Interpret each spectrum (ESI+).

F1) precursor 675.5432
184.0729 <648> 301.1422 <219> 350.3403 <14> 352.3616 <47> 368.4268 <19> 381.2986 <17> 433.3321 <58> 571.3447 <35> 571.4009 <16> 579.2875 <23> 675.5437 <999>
sphingomyelin; SM 32:1;O2; C37H75N2O6P; [M+H]+. Retention time: 304 s.
Fragment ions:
  184.0729 C5H15NO4P+
  675.5437 C37H76N2O6P+ (precursor)

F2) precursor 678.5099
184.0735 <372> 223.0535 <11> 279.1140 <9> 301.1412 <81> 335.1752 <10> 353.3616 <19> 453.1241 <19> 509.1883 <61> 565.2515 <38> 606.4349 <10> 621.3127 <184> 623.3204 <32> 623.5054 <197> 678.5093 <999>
Lipid: PC 28:0 (C36H72NO8P, [M+H]+). Retention time: 309 s.
Fragment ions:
  184.0735 C5H15NO4P+
  301.1412 C11H26O7P+
  623.5054 C34H72O7P+ (loss of C2HNO)
  678.5093 C36H73NO8P+ (precursor)

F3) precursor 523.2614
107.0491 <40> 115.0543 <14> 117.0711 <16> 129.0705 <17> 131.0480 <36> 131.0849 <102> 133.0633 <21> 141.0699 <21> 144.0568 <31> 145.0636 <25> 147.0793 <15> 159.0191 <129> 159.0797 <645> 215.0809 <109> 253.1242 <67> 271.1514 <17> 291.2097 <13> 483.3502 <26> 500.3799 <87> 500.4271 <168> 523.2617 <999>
Not annotated. Retention time: 317 s.

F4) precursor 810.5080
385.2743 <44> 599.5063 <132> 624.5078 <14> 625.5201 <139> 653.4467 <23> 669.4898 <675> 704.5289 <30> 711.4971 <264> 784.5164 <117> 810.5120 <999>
Level 3: PE 42:11 | C47H72NO8P | [M+H]+. Sum composition; the individual chains are not resolved. Retention time: 320 s.
Fragment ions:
  385.2743 C25H37O3+
  599.5063 C39H67O4+
  625.5201 C41H69O4+
  669.4898 C45H65O4+
  704.5289 C45H70NO5+
  711.4971 C47H67O5+ (loss of H6NO3P)
  810.5120 C47H73NO8P+ (precursor)

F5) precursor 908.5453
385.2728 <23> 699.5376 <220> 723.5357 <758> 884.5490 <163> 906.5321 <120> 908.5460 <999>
PS 46:12, C52H78NO10P, [M+H]+; phosphatidylserine by its class-specific fragments. Sum composition; the individual chains are not resolved. Retention time: 321 s.
Fragment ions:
  699.5376 C47H71O4+
  908.5460 C52H79NO10P+ (precursor)

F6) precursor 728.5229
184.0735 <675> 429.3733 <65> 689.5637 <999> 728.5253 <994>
Fragments are those of a phosphatidylcholine. Mass fits PC 32:3, C40H74NO8P, as [M+H]+. Retention time: 324 s.
Fragment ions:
  184.0735 C5H15NO4P+
  429.3733 C29H49O2+
  728.5253 C40H75NO8P+ (precursor)

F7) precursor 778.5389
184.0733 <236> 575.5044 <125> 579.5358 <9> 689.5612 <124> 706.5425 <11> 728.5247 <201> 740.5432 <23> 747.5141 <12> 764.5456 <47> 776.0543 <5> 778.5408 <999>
Fragments are those of a phosphatidylcholine. Mass fits PC 36:6, C44H76NO8P, as [M+H]+. Retention time: 325 s.
Fragment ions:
  184.0733 C5H15NO4P+
  575.5044 C37H67O4+
  728.5247 C40H75NO8P+ (loss of C4H2)
  778.5408 C44H77NO8P+ (precursor)

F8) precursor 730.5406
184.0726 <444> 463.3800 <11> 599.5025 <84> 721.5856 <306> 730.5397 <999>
phosphatidylcholine; PC 32:2; C40H76NO8P; [M+H]+. Retention time: 327 s.
Fragment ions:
  184.0726 C9H12O4+•
  599.5025 C39H67O4+
  730.5397 C40H77NO8P+ (precursor)

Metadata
Species: Mus musculus
Sample: genotype: Abca1/Abcg1 double knockout, rod specific; material: retinal tissue; time: 1 year old
Study: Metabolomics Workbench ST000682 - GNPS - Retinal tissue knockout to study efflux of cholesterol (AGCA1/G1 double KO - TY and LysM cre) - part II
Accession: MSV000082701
